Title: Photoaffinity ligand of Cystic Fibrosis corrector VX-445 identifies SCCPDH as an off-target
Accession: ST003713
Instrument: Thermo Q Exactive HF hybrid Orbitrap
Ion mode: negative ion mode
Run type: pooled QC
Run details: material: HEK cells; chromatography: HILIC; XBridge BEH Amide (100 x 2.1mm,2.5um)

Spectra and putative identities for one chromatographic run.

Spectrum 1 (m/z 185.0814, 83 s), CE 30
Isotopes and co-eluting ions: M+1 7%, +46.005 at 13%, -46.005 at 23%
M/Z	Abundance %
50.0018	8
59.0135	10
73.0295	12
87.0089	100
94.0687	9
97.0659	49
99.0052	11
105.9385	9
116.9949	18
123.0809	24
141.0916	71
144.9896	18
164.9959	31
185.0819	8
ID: Composition C9H13O4-; not identified further.
Annotated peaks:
- 59.0135 = C2H3O2-
- 73.0295 = C3H5O2-
- 87.0089 = C3H3O3- loss of C6H10O
- 97.0659 = C6H9O- loss of C3H4O3
- 123.0809 = C8H11O- loss of CH2O3
- 141.0916 = C8H13O2- loss of CO2
- 185.0819 = C9H13O4- precursor

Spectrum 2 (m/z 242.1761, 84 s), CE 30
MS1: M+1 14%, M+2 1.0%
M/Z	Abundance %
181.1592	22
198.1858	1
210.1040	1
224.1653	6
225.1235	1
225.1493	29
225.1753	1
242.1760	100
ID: Likely formula C13H25NO3 ([M-H]-, ion C13H24NO3-). Class: Fatty Acyls.
Annotated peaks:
- 181.1592 = C12H21O- loss of CH3NO2
- 198.1858 = C12H24NO- loss of CO2
- 224.1653 = C13H22NO2- loss of H2O
- 225.1493 = C13H21O3- loss of NH3
- 242.1760 = C13H24NO3- precursor
Chance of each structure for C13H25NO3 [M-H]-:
- 17% 13-amino-13-oxotridecanoic acid, NC(=O)CCCCCCCCCCCC(=O)O (in silico)
- 83% not listed

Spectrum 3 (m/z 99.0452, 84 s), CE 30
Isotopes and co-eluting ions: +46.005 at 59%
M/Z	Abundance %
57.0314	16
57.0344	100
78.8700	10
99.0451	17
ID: Composition C5H7O2-; not identified further.
Annotated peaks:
- 57.0344 = C3H5O- loss of C2H2O
- 99.0451 = C5H7O2- precursor
Chance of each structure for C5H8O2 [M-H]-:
- 11% 4-hydroxypent-4-enal, C=C(O)CCC=O
- 7% Acetylacetone, CC(=O)CC(C)=O
- 6% 4-hydroxy-3-penten-2-one, CC(=O)C=C(C)O
- 5% 4-hydroxypent-4-en-2-one, C=C(O)CC(C)=O
- 71% not listed

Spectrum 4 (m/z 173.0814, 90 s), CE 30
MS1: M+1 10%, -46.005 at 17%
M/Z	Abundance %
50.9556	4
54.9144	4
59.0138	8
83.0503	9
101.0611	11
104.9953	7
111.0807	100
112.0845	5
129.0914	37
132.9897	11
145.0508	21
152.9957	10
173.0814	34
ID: Composition C8H13O4-; not identified further. Class: Fatty Acyls.
Annotated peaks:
- 59.0138 = C2H3O2-
- 83.0503 = C5H7O- loss of C3H6O3
- 101.0611 = C5H9O2- loss of C3H4O2
- 111.0807 = C7H11O- loss of CH2O3
- 129.0914 = C7H13O2- loss of CO2
- 145.0508 = C6H9O4- loss of C2H4
- 173.0814 = C8H13O4- precursor

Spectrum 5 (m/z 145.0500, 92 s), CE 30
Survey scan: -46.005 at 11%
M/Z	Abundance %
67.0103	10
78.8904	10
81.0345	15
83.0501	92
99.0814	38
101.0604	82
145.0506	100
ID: Composition C6H9O4-; not identified further. Class: Fatty Acyls.
Annotated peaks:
- 81.0345 = C5H5O- loss of CH2O2 + H2O
- 83.0501 = C5H7O- loss of CH2O3
- 101.0604 = C5H9O2- loss of CO2
- 145.0506 = C6H9O4- precursor

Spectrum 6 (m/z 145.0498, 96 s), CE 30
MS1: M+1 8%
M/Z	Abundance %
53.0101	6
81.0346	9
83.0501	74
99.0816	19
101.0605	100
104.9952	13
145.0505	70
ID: Composition C6H9O4-; not identified further. Class: Fatty Acyls.
Annotated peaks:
- 81.0346 = C5H5O- loss of CH2O2 + H2O
- 83.0501 = C5H7O- loss of CH2O3
- 101.0605 = C5H9O2- loss of CO2
- 145.0505 = C6H9O4- precursor

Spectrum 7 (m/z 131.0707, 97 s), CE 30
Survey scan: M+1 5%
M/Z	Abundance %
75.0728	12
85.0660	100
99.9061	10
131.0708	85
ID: Composition C6H11O3-; not identified further.
Annotated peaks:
- 85.0660 = C5H9O- loss of CH2O2
- 131.0708 = C6H11O3- precursor

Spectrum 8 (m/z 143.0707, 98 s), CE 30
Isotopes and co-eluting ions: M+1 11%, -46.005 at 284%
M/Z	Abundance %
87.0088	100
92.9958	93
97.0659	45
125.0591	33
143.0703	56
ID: Composition C7H11O3-; not identified further.
Annotated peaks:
- 87.0088 = C3H3O3- loss of C4H8
- 97.0659 = C6H9O- loss of CH2O2
- 125.0591 = C7H9O2- loss of H2O
- 143.0703 = C7H11O3- precursor

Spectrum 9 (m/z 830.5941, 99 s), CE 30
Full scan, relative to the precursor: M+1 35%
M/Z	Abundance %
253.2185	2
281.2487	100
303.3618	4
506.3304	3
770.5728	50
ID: Level 3: PC 18:1_18:1 | C44H84NO8P | [M+HCOO]-.
Annotated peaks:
- 281.2487 = C18H33O2-

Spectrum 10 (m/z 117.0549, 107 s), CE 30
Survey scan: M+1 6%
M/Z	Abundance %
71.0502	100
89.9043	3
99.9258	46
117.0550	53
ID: Composition C5H9O3-; not identified further.
Annotated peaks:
- 71.0502 = C4H7O- loss of CH2O2
- 117.0550 = C5H9O3- precursor

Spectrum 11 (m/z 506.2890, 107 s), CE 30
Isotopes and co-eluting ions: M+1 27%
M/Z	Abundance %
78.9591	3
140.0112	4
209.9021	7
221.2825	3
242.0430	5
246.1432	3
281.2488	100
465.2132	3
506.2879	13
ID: Likely formula C24H46NO8P ([M-H]-, ion C24H45NO8P-). Class: Glycerophospholipids.
Annotated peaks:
- 140.0112 = C2H7NO4P-
- 281.2488 = C18H33O2-
- 506.2879 = C24H45NO8P- precursor
Chance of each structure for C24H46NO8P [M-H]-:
- 15% CCCCCCCCC=CCCCCCCCC(=O)OCC(COP(=O)(O)OCCN)OC=O (in silico)
- 8% CCCCCCCCC=CCCCCCCCC(=O)OC(COC=O)COP(=O)(O)OCCN (in silico)
- 77% not listed

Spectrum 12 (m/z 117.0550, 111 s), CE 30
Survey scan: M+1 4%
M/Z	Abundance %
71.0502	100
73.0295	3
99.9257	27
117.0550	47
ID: Composition C5H9O3-; not identified further. Class: Fatty Acyls.
Annotated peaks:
- 71.0502 = C4H7O- loss of CH2O2
- 117.0550 = C5H9O3- precursor

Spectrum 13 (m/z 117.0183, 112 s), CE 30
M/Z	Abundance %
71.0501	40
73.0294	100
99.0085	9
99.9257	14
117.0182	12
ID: Likely formula C4H6O4 ([M-H]-, ion C4H5O4-).
Annotated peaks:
- 73.0294 = C3H5O2- loss of CO2
- 99.0085 = C4H3O3- loss of H2O
- 117.0182 = C4H5O4- precursor
Chance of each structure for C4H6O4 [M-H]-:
- 31% Succinic acid, O=C(O)CCC(=O)O
- 3% Methylmalonic acid, CC(C(=O)O)C(=O)O
- 66% not listed

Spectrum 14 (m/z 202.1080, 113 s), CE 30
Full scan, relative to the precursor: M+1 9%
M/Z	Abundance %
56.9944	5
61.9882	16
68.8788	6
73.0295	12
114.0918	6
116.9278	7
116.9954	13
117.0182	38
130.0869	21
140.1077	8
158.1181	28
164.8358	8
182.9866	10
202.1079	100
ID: Composition C9H16NO4-; not identified further.
Annotated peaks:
- 73.0295 = C3H5O2-
- 114.0918 = C6H12NO- loss of C3H4O3
- 117.0182 = C4H5O4- loss of C5H11N
- 130.0869 = C6H12NO2- loss of C3H4O2
- 140.1077 = C8H14NO- loss of CH2O3
- 158.1181 = C8H16NO2- loss of CO2
- 202.1079 = C9H16NO4- precursor

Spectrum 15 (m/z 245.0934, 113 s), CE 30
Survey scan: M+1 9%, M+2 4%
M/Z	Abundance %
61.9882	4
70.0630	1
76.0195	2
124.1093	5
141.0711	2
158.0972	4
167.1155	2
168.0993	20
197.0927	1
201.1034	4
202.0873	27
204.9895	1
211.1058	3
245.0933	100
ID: Composition C13H13N2O3-; not identified further.
Annotated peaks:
- 141.0711 = C11H9-
- 158.0972 = C11H12N- loss of C2HNO3
- 201.1034 = C12H13N2O- loss of CO2
- 202.0873 = C12H12NO2- loss of HNCO
- 245.0933 = C13H13N2O3- precursor

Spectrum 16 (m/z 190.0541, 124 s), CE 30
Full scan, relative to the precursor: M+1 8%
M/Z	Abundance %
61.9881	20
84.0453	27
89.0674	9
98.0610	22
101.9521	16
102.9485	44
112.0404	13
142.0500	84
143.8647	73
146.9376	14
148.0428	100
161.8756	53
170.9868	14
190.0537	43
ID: Composition C7H12NO3S-; not identified further. Class: Carboxylic acids and derivatives.
Annotated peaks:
- 84.0453 = C4H6NO-
- 98.0610 = C5H8NO- loss of C2H4O2S
- 112.0404 = C5H6NO2- loss of C2H6OS
- 142.0500 = C6H8NO3- loss of CH4S
- 148.0428 = C5H10NO2S- loss of C2H2O
- 190.0537 = C7H12NO3S- precursor

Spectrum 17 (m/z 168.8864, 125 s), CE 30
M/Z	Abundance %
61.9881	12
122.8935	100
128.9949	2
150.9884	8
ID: Not annotated.

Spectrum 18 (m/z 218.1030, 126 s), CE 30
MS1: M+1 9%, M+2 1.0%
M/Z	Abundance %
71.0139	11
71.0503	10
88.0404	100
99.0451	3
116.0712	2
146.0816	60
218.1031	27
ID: Level 2: pantothenic acid | C9H17NO5 | [M-H]- | CC(C)(CO)C(O)C(=O)NCCC(=O)O. Belongs to Organooxygen compounds.
Annotated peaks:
- 71.0139 = C3H3O2-
- 71.0503 = C4H7O- from *C(C)(C)CO
- 88.0404 = C3H6NO2-
- 99.0451 = C5H7O2-
- 116.0712 = C5H10NO2-
- 146.0816 = C6H12NO3- from *NC(=O)C(O)C(C)(C)CO
- 218.1031 = C9H16NO5- precursor

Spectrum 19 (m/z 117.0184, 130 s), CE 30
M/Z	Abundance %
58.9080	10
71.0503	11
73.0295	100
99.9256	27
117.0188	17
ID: Likely formula C4H6O4 ([M-H]-, ion C4H5O4-).
Annotated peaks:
- 73.0295 = C3H5O2- loss of CO2
- 117.0188 = C4H5O4- precursor
Chance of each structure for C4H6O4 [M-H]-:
- 31% Succinic acid, O=C(O)CCC(=O)O
- 3% Methylmalonic acid, CC(C(=O)O)C(=O)O
- 66% not listed

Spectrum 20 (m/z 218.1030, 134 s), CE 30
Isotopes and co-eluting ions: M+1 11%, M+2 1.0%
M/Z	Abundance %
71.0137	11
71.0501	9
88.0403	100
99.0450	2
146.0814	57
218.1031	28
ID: Neutral formula C9H17NO5 ([M-H]-); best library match pantothenic acid, SMILES CC(C)(CO)C(O)C(=O)NCCC(=O)O.
Annotated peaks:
- 71.0137 = C3H3O2-
- 71.0501 = C4H7O- from *C(C)(C)CO
- 88.0403 = C3H6NO2-
- 99.0450 = C5H7O2-
- 146.0814 = C6H12NO3- from *NC(=O)C(O)C(C)(C)CO
- 218.1031 = C9H16NO5- precursor
